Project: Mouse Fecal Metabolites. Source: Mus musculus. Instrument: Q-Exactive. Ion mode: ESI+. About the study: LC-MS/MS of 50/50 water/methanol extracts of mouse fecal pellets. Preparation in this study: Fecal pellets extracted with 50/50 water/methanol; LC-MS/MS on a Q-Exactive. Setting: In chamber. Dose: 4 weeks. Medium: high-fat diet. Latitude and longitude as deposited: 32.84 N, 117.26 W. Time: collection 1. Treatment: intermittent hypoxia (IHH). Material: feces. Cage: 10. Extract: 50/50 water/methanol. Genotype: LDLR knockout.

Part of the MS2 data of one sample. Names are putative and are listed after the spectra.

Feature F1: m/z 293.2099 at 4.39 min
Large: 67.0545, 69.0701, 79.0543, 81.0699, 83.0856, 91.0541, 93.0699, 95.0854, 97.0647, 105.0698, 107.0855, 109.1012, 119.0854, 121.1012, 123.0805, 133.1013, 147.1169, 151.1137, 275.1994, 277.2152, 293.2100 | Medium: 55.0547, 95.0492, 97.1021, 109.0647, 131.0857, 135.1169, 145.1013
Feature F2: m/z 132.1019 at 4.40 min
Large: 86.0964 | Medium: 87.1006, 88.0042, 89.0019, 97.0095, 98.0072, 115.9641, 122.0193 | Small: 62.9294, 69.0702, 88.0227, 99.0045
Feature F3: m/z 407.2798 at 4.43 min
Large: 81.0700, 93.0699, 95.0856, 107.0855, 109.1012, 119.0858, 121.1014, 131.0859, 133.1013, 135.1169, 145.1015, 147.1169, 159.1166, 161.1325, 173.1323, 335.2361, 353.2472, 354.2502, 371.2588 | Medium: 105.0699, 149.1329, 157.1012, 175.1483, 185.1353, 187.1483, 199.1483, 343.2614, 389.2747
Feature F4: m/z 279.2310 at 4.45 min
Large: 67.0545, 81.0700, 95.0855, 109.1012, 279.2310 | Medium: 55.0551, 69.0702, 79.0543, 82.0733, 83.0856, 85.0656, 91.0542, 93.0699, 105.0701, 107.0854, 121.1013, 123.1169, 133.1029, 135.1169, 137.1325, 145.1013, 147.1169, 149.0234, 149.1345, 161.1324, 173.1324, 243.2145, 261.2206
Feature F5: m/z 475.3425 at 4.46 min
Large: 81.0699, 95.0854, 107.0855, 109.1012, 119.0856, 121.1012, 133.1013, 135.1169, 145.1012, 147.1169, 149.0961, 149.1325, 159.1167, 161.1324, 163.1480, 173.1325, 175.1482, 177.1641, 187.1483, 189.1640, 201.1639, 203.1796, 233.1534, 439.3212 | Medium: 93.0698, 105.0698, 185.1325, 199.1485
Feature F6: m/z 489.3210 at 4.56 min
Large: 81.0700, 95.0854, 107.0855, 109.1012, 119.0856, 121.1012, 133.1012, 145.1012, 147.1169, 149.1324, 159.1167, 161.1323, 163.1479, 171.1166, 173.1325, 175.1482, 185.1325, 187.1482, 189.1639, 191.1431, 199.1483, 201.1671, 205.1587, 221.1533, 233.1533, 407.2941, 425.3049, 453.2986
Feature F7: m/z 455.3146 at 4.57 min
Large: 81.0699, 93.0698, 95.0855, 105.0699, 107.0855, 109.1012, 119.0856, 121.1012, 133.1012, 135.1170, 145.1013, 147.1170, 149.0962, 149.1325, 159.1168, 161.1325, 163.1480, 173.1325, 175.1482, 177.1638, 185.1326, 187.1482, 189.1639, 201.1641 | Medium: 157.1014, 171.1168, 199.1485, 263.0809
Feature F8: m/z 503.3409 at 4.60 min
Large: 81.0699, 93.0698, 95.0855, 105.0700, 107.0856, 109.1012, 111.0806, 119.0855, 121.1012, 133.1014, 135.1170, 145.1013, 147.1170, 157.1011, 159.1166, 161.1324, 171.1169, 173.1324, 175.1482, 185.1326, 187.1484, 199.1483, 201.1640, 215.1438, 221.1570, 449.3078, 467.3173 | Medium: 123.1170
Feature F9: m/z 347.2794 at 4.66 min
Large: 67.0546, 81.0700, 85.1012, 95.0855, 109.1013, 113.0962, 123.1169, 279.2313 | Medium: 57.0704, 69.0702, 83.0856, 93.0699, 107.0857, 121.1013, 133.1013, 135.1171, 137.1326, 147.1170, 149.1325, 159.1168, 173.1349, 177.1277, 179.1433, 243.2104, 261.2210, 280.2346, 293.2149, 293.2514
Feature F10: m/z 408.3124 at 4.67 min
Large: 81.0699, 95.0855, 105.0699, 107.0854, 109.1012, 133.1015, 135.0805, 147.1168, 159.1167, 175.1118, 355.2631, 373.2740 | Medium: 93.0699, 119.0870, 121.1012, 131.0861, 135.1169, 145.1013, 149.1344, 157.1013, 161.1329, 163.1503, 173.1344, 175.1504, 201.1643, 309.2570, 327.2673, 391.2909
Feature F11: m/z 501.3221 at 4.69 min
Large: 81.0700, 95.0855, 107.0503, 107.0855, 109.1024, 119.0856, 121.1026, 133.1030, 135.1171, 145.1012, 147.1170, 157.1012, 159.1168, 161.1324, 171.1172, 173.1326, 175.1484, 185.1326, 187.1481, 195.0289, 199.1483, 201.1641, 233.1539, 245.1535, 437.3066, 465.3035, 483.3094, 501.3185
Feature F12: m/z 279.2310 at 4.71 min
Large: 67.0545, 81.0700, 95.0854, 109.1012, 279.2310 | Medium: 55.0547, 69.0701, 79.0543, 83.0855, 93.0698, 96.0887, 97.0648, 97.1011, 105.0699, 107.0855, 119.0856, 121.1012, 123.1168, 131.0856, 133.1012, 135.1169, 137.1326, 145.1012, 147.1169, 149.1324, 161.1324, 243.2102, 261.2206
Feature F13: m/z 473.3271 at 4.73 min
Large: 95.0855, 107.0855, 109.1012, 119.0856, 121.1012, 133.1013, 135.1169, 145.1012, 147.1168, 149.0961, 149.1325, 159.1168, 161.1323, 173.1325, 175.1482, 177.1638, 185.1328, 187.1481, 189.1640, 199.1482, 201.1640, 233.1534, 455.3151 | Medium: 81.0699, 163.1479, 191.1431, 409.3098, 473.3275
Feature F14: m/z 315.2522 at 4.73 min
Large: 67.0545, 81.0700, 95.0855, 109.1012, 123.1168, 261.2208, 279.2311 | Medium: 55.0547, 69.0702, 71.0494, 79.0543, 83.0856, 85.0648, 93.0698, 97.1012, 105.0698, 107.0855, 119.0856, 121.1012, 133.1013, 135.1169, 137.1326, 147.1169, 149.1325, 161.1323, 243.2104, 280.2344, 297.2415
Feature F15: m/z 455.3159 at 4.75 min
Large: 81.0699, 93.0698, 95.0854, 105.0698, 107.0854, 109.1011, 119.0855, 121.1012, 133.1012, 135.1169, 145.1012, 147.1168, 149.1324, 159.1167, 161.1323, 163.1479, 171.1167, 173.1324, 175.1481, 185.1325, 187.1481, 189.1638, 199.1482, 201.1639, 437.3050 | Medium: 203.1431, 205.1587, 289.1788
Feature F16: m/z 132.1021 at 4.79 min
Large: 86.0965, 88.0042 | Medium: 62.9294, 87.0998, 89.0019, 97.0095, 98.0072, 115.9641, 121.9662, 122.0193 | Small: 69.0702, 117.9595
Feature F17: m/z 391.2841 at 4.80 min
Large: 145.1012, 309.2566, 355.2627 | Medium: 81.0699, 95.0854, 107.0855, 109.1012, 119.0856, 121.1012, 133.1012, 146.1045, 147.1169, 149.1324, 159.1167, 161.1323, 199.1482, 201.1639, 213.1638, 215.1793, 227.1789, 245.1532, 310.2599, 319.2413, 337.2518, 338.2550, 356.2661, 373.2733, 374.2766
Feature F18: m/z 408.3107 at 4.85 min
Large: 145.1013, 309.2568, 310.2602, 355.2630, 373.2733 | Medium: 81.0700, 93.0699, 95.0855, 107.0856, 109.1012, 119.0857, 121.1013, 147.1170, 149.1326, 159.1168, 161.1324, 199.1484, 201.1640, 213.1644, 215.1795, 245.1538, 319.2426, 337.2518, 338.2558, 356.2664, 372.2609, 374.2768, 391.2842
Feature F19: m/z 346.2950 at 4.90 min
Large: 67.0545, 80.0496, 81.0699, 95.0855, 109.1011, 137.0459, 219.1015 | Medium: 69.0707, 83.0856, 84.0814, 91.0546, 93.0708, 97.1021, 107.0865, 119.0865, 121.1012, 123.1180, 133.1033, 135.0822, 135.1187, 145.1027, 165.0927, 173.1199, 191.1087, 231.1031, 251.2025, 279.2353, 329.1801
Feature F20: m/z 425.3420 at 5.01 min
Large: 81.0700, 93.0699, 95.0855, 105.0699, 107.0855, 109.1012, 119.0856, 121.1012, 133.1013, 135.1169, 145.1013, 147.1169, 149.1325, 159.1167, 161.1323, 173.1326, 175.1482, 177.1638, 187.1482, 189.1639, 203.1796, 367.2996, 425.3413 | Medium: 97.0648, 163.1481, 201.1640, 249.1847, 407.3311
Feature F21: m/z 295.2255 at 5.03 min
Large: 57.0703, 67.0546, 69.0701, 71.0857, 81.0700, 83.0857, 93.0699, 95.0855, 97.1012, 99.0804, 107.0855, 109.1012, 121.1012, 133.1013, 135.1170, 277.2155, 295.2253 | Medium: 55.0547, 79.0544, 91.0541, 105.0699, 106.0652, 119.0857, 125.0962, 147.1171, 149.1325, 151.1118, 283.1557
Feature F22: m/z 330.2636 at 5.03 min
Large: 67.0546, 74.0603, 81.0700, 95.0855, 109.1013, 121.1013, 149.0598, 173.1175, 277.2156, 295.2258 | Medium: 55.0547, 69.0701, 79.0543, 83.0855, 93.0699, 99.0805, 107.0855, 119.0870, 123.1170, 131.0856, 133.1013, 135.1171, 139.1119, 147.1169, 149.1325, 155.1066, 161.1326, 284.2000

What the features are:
F1 (293.2099): Ion formula C18H29O3+; adduct and structure open.
Peaks: 55.0547 C4H7+; 67.0545 C5H7+; 69.0701 C5H9+; 79.0543 C6H7+; 81.0699 C6H9+; 83.0856 C6H11+; 91.0541 C7H7+; 93.0699 C7H9+; 95.0492 C6H7O+; 95.0854 C7H11+; 97.0647 C6H9O+; 97.1021 C7H13+; 105.0698 C8H9+; 107.0855 C8H11+; 109.0647 C7H9O+; 109.1012 C8H13+; 119.0854 C9H11+; 123.0805 C8H11O+; 131.0857 C10H11+; 133.1013 C10H13+; 135.1169 C10H15+; 145.1013 C11H13+; 147.1169 C11H15+; 275.1994 C18H27O2+ (loss of H2O); 293.2100 C18H29O3+ precursor
F2 (132.1019): Ion C6H14NO2+, likely [M+H]+ of C6H13NO2; structure open.
Candidates for C6H13NO2 [M+H]+, with the chance of each: Leucine, CC(C)CC(N)C(=O)O 13%; Isoleucine, CCC(C)C(N)C(=O)O 6%; Norleucine, CCCCC(N)C(=O)O 4%; other 77%
Peaks: 69.0702 C5H9+ (loss of CH5NO2); 86.0964 C5H12N+ (loss of CH2O2)
F3 (407.2798): Ion C24H39O5+, likely [M+H]+ of C24H38O5; structure open. Class: Steroids and steroid derivatives.
Candidates for C24H38O5 [M+H]+, with the chance of each: CC(CCC(=O)O)C1CCC2C3C(=O)C(O)C4CC(O)CCC4(C)C3CCC12C 14%; 3alpha,12beta-Dihydroxy-11-oxo-5beta-cholan-24-oic Acid, CC(CCC(=O)O)C1CCC2C3CCC4CC(O)CCC4(C)C3C(=O)C(O)C12C 6%; 7-Ketodeoxycholic acid, CC(CCC(=O)O)C1CCC2C3C(=O)CC4CC(O)CCC4(C)C3CC(O)C12C 4%; CC(CCC(=O)O)C1CCC2C3CCC4CC(O)CCC4(C)C3CC(=O)OC12C 4%; other 72%
Peaks: 81.0700 C6H9+; 93.0699 C7H9+; 95.0856 C7H11+; 105.0699 C8H9+; 107.0855 C8H11+; 109.1012 C8H13+; 119.0858 C9H11+; 131.0859 C10H11+; 133.1013 C10H13+; 135.1169 C10H15+; 145.1015 C11H13+; 147.1169 C11H15+; 149.1329 C11H17+; 157.1012 C12H13+; 159.1166 C12H15+; 161.1325 C12H17+; 173.1323 C13H17+; 175.1483 C13H19+; 187.1483 C14H19+; 199.1483 C15H19+; 335.2361 C24H31O+ (loss of H8O4); 343.2614 C23H35O2+ (loss of CH2O2 + H2O); 353.2472 C24H33O2+ (loss of 3 H2O); 371.2588 C24H35O3+ (loss of 2 H2O)
F4 (279.2310): Ion formula C18H31O2+; adduct and structure open. Class: Fatty Acyls.
Peaks: 55.0551 C4H7+; 67.0545 C5H7+; 69.0702 C5H9+; 79.0543 C6H7+; 81.0700 C6H9+; 83.0856 C6H11+; 85.0656 C5H9O+; 91.0542 C7H7+; 93.0699 C7H9+; 95.0855 C7H11+; 105.0701 C8H9+; 107.0854 C8H11+; 109.1012 C8H13+; 123.1169 C9H15+; 135.1169 C10H15+; 137.1325 C10H17+; 145.1013 C11H13+; 147.1169 C11H15+; 161.1324 C12H17+; 261.2206 C18H29O+ (loss of H2O); 279.2310 C18H31O2+ precursor
F5 (475.3425): Level 3: related to the [M+H]+ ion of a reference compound, CC(C(O)C=CC(C)(C)O)C1CCC2(C)C3C(=O)C=C4C(CCC(O)C4(C)C)C3(C)CCC12C, with +O -CH2 (+1.9793 Da). Ion C29H47O5+, neutral C29H46O5. The formula is firmer than the structure.
Peaks: 81.0699 C6H9+; 93.0698 C7H9+; 95.0854 C7H11+; 105.0698 C8H9+; 107.0855 C8H11+; 109.1012 C8H13+; 119.0856 C9H11+; 133.1013 C10H13+; 135.1169 C10H15+; 145.1012 C11H13+; 147.1169 C11H15+; 149.0961 C10H13O+; 149.1325 C11H17+; 159.1167 C12H15+; 161.1324 C12H17+; 163.1480 C12H19+; 173.1325 C13H17+; 175.1482 C13H19+; 185.1325 C14H17+; 187.1483 C14H19+; 189.1640 C14H21+; 199.1485 C15H19+; 201.1639 C15H21+
F6 (489.3210): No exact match. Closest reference: ilexgeninA, CC1CCC2(C(=O)O)CCC3(C)C(=CCC4C5(C)CCC(O)C(C)(C(=O)O)C5CCC43C)C2C1(C)O ([M+H]+ 503.3367), shifted by -14.0157 (-CH2). So [M+H]+ of C29H44O6. The formula is firmer than the structure.
Peaks: 81.0700 C6H9+; 95.0854 C7H11+; 107.0855 C8H11+; 109.1012 C8H13+; 119.0856 C9H11+; 133.1012 C10H13+; 145.1012 C11H13+; 147.1169 C11H15+; 149.1324 C11H17+; 159.1167 C12H15+; 161.1323 C12H17+; 163.1479 C12H19+; 171.1166 C13H15+; 173.1325 C13H17+; 175.1482 C13H19+; 185.1325 C14H17+; 187.1482 C14H19+; 189.1639 C14H21+; 199.1483 C15H19+; 205.1587 C14H21O+; 221.1533 C14H21O2+; 233.1533 C15H21O2+; 407.2941 C28H39O2+ (loss of CH6O4); 425.3049 C28H41O3+ (loss of CH2O2 + H2O); 453.2986 C29H41O4+ (loss of 2 H2O)
F7 (455.3146): Level 3: related to the [M+H-H2O]+ ion of Asiatic Acid, CC1CCC2(C(=O)O)CCC3(C)C(=CCC4C5(C)CC(O)C(O)C(C)(CO)C5CCC43C)C2C1C, with -CH4 (-16.0313 Da). That gives C29H43O4+. The link is tentative.
Peaks: 81.0699 C6H9+; 93.0698 C7H9+; 95.0855 C7H11+; 105.0699 C8H9+; 107.0855 C8H11+; 109.1012 C8H13+; 119.0856 C9H11+; 133.1012 C10H13+; 135.1170 C10H15+; 145.1013 C11H13+; 147.1170 C11H15+; 149.1325 C11H17+; 157.1014 C12H13+; 159.1168 C12H15+; 161.1325 C12H17+; 163.1480 C12H19+; 171.1168 C13H15+; 173.1325 C13H17+; 175.1482 C13H19+; 177.1638 C13H21+; 185.1326 C14H17+; 187.1482 C14H19+; 189.1639 C14H21+; 199.1485 C15H19+; 201.1641 C15H21+
F8 (503.3409): Level 3: C30H46O6 | [M+H]+ | ilexgeninA or isomer | CC1CCC2(C(=O)O)CCC3(C)C(=CCC4C5(C)CCC(O)C(C)(C(=O)O)C5CCC43C)C2C1(C)O.
Peaks: 81.0699 C6H9+; 93.0698 C7H9+; 95.0855 C7H11+; 105.0700 C8H9+; 107.0856 C8H11+; 109.1012 C8H13+; 119.0855 C9H11+; 133.1014 C10H13+; 135.1170 C10H15+; 145.1013 C11H13+; 147.1170 C11H15+; 157.1011 C12H13+; 159.1166 C12H15+; 161.1324 C12H17+; 171.1169 C13H15+; 173.1324 C13H17+; 175.1482 C13H19+; 185.1326 C14H17+; 187.1484 C14H19+; 199.1483 C15H19+; 201.1640 C15H21+; 467.3173 C30H43O4+ (loss of 2 H2O)
F9 (347.2794): Ion C19H39O5+, likely [M+H]+ of C19H38O5; structure open. Class: Fatty Acyls.
Candidates for C19H38O5 [M+H]+, with the chance of each: methyl (9S,12S,13S)-9,12,13-trihydroxyoctadecanoate, CCCCCC(O)C(O)CCC(O)CCCCCCCC(=O)OC 30%; methyl 9,10,13-trihydroxyoctadecanoate, CCCCCC(O)CCC(O)C(O)CCCCCCCC(=O)OC 5%; methyl 9,10,12-trihydroxyoctadecanoate, CCCCCCC(O)CC(O)C(O)CCCCCCCC(=O)OC 3%; CCCCCC(O)C(O)CC(O)CCCCCCCCC(=O)OC (in silico) 3%; other 59%
Peaks: 57.0704 C4H9+; 67.0546 C5H7+; 69.0702 C5H9+; 81.0700 C6H9+; 83.0856 C6H11+; 85.1012 C6H13+; 93.0699 C7H9+; 95.0855 C7H11+; 107.0857 C8H11+; 109.1013 C8H13+; 113.0962 C7H13O+; 123.1169 C9H15+; 133.1013 C10H13+; 135.1171 C10H15+; 137.1326 C10H17+; 147.1170 C11H15+; 149.1325 C11H17+; 159.1168 C12H15+; 177.1277 C12H17O+; 179.1433 C12H19O+; 243.2104 C18H27+; 261.2210 C18H29O+ (loss of CH10O4); 279.2313 C18H31O2+ (loss of CH8O3)
F10 (408.3124): Ion C24H42NO4+, likely [M+NH4]+ of C24H38O4; structure open.
Peaks: 81.0699 C6H9+; 93.0699 C7H9+; 95.0855 C7H11+; 105.0699 C8H9+; 107.0854 C8H11+; 109.1012 C8H13+; 131.0861 C10H11+; 133.1015 C10H13+; 135.0805 C9H11O+; 135.1169 C10H15+; 145.1013 C11H13+; 147.1168 C11H15+; 157.1013 C12H13+; 159.1167 C12H15+; 161.1329 C12H17+; 175.1118 C12H15O+; 201.1643 C15H21+; 309.2570 C23H33+ (loss of CH9NO4); 327.2673 C23H35O+ (loss of CH7NO3); 355.2631 C24H35O2+ (loss of 2 H2O + NH3); 373.2740 C24H37O3+ (loss of H2O + NH3)
F11 (501.3221): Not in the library, but it fragments like ilexgeninA (CC1CCC2(C(=O)O)CCC3(C)C(=CCC4C5(C)CCC(O)C(C)(C(=O)O)C5CCC43C)C2C1(C)O) offset by -2.0157 = -H2. So [M+H]+ of C30H44O6. Treat the relationship as a lead only.
Peaks: 81.0700 C6H9+; 95.0855 C7H11+; 107.0855 C8H11+; 109.1024 C8H13+; 119.0856 C9H11+; 135.1171 C10H15+; 145.1012 C11H13+; 147.1170 C11H15+; 157.1012 C12H13+; 159.1168 C12H15+; 161.1324 C12H17+; 171.1172 C13H15+; 173.1326 C13H17+; 175.1484 C13H19+; 185.1326 C14H17+; 187.1481 C14H19+; 199.1483 C15H19+; 201.1641 C15H21+; 245.1535 C16H21O2+; 437.3066 C29H41O3+ (loss of CH2O2 + H2O); 465.3035 C30H41O4+ (loss of 2 H2O); 501.3185 C30H45O6+ precursor
F12 (279.2310): Ion formula C18H31O2+; adduct and structure open. May be an in-source fragment.
Peaks: 55.0547 C4H7+; 67.0545 C5H7+; 69.0701 C5H9+; 79.0543 C6H7+; 81.0700 C6H9+; 83.0855 C6H11+; 93.0698 C7H9+; 95.0854 C7H11+; 97.0648 C6H9O+; 97.1011 C7H13+; 105.0699 C8H9+; 107.0855 C8H11+; 109.1012 C8H13+; 119.0856 C9H11+; 123.1168 C9H15+; 131.0856 C10H11+; 133.1012 C10H13+; 135.1169 C10H15+; 137.1326 C10H17+; 145.1012 C11H13+; 147.1169 C11H15+; 149.1324 C11H17+; 161.1324 C12H17+; 243.2102 C18H27+ (loss of 2 H2O); 261.2206 C18H29O+ (loss of H2O); 279.2310 C18H31O2+ precursor
F13 (473.3271): Level 3: related to the [M+H]+ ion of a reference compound, C=C(C)C1CCC2(C(=O)O)CCC3(C)C(CCC4C5(C)CCC(=O)C(C)(C)C5C(O)CC43C)C12, with +O -CH2 (+1.9793 Da). Ion C29H45O5+, neutral C29H44O5. The scaffold is a hypothesis.
Peaks: 81.0699 C6H9+; 95.0855 C7H11+; 107.0855 C8H11+; 109.1012 C8H13+; 119.0856 C9H11+; 133.1013 C10H13+; 135.1169 C10H15+; 145.1012 C11H13+; 147.1168 C11H15+; 149.0961 C10H13O+; 149.1325 C11H17+; 159.1168 C12H15+; 161.1323 C12H17+; 163.1479 C12H19+; 173.1325 C13H17+; 175.1482 C13H19+; 177.1638 C13H21+; 185.1328 C14H17+; 187.1481 C14H19+; 189.1640 C14H21+; 191.1431 C13H19O+; 199.1482 C15H19+; 201.1640 C15H21+; 233.1534 C15H21O2+; 409.3098 C28H41O2+ (loss of CH2O2 + H2O); 455.3151 C29H43O4+ (loss of H2O); 473.3275 C29H45O5+ precursor
F14 (315.2522): Ion C18H35O4+, likely [M+H]+ of C18H34O4; structure open.
Candidates for C18H34O4 [M+H]+, with the chance of each: 18-hydroxy-(9,10)-epoxy-octadecanoate, O=C(O)CCCCCCCC1OC1CCCCCCCCO 10%; other 90%
Peaks: 55.0547 C4H7+; 67.0545 C5H7+; 69.0702 C5H9+; 71.0494 C4H7O+; 79.0543 C6H7+; 81.0700 C6H9+; 83.0856 C6H11+; 85.0648 C5H9O+; 93.0698 C7H9+; 95.0855 C7H11+; 97.1012 C7H13+; 105.0698 C8H9+; 107.0855 C8H11+; 109.1012 C8H13+; 119.0856 C9H11+; 123.1168 C9H15+; 133.1013 C10H13+; 135.1169 C10H15+; 137.1326 C10H17+; 147.1169 C11H15+; 149.1325 C11H17+; 161.1323 C12H17+; 243.2104 C18H27+ (loss of H8O4); 261.2208 C18H29O+ (loss of 3 H2O); 279.2311 C18H31O2+ (loss of 2 H2O); 297.2415 C18H33O3+ (loss of H2O)
F15 (455.3159): Level 3: related to the [M+H-H2O]+ ion of terpestacin, CC1=CCC2(C)C(=O)C(O)=C(C(C)CO)C2CC=C(C)C(O)CCC(C)=CCC1, with +C4H6O (+70.0419 Da). Ion formula C29H43O4+. The formula is firmer than the structure. Co-elutes with F13, which gives this ion as a fragment: possibly formed in the source.
Peaks: 81.0699 C6H9+; 93.0698 C7H9+; 95.0854 C7H11+; 105.0698 C8H9+; 107.0854 C8H11+; 109.1011 C8H13+; 119.0855 C9H11+; 133.1012 C10H13+; 135.1169 C10H15+; 145.1012 C11H13+; 147.1168 C11H15+; 149.1324 C11H17+; 159.1167 C12H15+; 161.1323 C12H17+; 163.1479 C12H19+; 173.1324 C13H17+; 185.1325 C14H17+; 187.1481 C14H19+; 189.1638 C14H21+; 201.1639 C15H21+; 203.1431 C14H19O+; 205.1587 C14H21O+; 437.3050 C29H41O3+ (loss of H2O)
F16 (132.1021): Ion C6H14NO2+, likely [M+H]+ of C6H13NO2; structure open.
Candidates for C6H13NO2 [M+H]+, with the chance of each: Leucine, CC(C)CC(N)C(=O)O 7%; Isoleucine, CCC(C)C(N)C(=O)O 6%; Norleucine, CCCCC(N)C(=O)O 4%; other 83%
Peaks: 69.0702 C5H9+ (loss of CH5NO2); 86.0965 C5H12N+ (loss of CH2O2)
F17 (391.2841): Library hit: 12-Ketolithocholic acid; C24H38O4; [M+H]+; C1CC2(C)C(CCC3C2CC(=O)C2(C)C(C(C)CCC(=O)O)CCC32)CC1O. May be an in-source fragment of F18.
Peaks: 81.0699 C6H9+; 95.0854 C7H11+; 107.0855 C8H11+; 109.1012 C8H13+; 119.0856 C9H11+; 133.1012 C10H13+; 145.1012 C11H13+; 147.1169 C11H15+; 149.1324 C11H17+; 159.1167 C12H15+; 161.1323 C12H17+; 199.1482 C15H19+; 201.1639 C15H21+; 213.1638 C16H21+; 215.1793 C16H23+; 227.1789 C17H23+; 245.1532 C16H21O2+; 309.2566 C23H33+ (loss of CH6O4); 319.2413 C24H31+ (loss of H8O4); 337.2518 C24H33O+ (loss of 3 H2O); 355.2627 C24H35O2+ (loss of 2 H2O); 373.2733 C24H37O3+ (loss of H2O)
F18 (408.3107): Ion formula C24H42NO4+; adduct and structure open. Class: Steroids and steroid derivatives.
Peaks: 81.0700 C6H9+; 93.0699 C7H9+; 95.0855 C7H11+; 107.0856 C8H11+; 109.1012 C8H13+; 119.0857 C9H11+; 145.1013 C11H13+; 147.1170 C11H15+; 149.1326 C11H17+; 159.1168 C12H15+; 161.1324 C12H17+; 199.1484 C15H19+; 201.1640 C15H21+; 213.1644 C16H21+; 215.1795 C16H23+; 309.2568 C23H33+ (loss of CH9NO4); 319.2426 C24H31+ (loss of H11NO4); 337.2518 C24H33O+ (loss of H9NO3); 355.2630 C24H35O2+ (loss of 2 H2O + NH3); 373.2733 C24H37O3+ (loss of H2O + NH3); 391.2842 C24H39O4+ (loss of NH3)
F19 (346.2950): Ion formula C19H40NO4+; adduct and structure open.
Peaks: 67.0545 C5H7+; 69.0707 C5H9+; 80.0496 C5H6N+; 81.0699 C6H9+; 83.0856 C6H11+; 84.0814 C5H10N+; 91.0546 C7H7+; 93.0708 C7H9+; 95.0855 C7H11+; 97.1021 C7H13+; 107.0865 C8H11+; 109.1011 C8H13+; 119.0865 C9H11+; 123.1180 C9H15+; 251.2025 C16H27O2+ (loss of C3H13NO2)
F20 (425.3420): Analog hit: a known compound | CC(=CCCC(C)C1CCC2(C)C3=CCC4C(C)(C)C(=O)CCC4(C)C3CCC12C)C(=O)O | [M+H]+ | delta -30.0106 | -CH2O. Ion C29H45O2+, neutral C29H44O2. The formula is firmer than the structure.
Peaks: 81.0700 C6H9+; 93.0699 C7H9+; 95.0855 C7H11+; 105.0699 C8H9+; 107.0855 C8H11+; 109.1012 C8H13+; 119.0856 C9H11+; 133.1013 C10H13+; 135.1169 C10H15+; 145.1013 C11H13+; 147.1169 C11H15+; 149.1325 C11H17+; 159.1167 C12H15+; 161.1323 C12H17+; 163.1481 C12H19+; 173.1326 C13H17+; 175.1482 C13H19+; 177.1638 C13H21+; 187.1482 C14H19+; 189.1639 C14H21+; 201.1640 C15H21+; 203.1796 C15H23+; 249.1847 C16H25O2+; 407.3311 C29H43O+ (loss of H2O); 425.3413 C29H45O2+ precursor
F21 (295.2255): Ion formula C18H31O3+; adduct and structure open.
Peaks: 55.0547 C4H7+; 57.0703 C4H9+; 67.0546 C5H7+; 69.0701 C5H9+; 71.0857 C5H11+; 79.0544 C6H7+; 81.0700 C6H9+; 83.0857 C6H11+; 91.0541 C7H7+; 93.0699 C7H9+; 95.0855 C7H11+; 97.1012 C7H13+; 99.0804 C6H11O+; 105.0699 C8H9+; 107.0855 C8H11+; 109.1012 C8H13+; 119.0857 C9H11+; 125.0962 C8H13O+; 133.1013 C10H13+; 135.1170 C10H15+; 147.1171 C11H15+; 149.1325 C11H17+; 151.1118 C10H15O+; 277.2155 C18H29O2+ (loss of H2O); 295.2253 C18H31O3+ precursor
F22 (330.2636): Ion formula C18H36NO4+; adduct and structure open.
Peaks: 55.0547 C4H7+; 67.0546 C5H7+; 69.0701 C5H9+; 79.0543 C6H7+; 81.0700 C6H9+; 83.0855 C6H11+; 93.0699 C7H9+; 95.0855 C7H11+; 99.0805 C6H11O+; 107.0855 C8H11+; 109.1013 C8H13+; 123.1170 C9H15+; 131.0856 C10H11+; 133.1013 C10H13+; 135.1171 C10H15+; 139.1119 C9H15O+; 147.1169 C11H15+; 149.0598 C9H9O2+; 149.1325 C11H17+; 155.1066 C9H15O2+; 161.1326 C12H17+; 173.1175 C9H17O3+; 277.2156 C18H29O2+ (loss of 2 H2O + NH3); 295.2258 C18H31O3+ (loss of H2O + NH3)
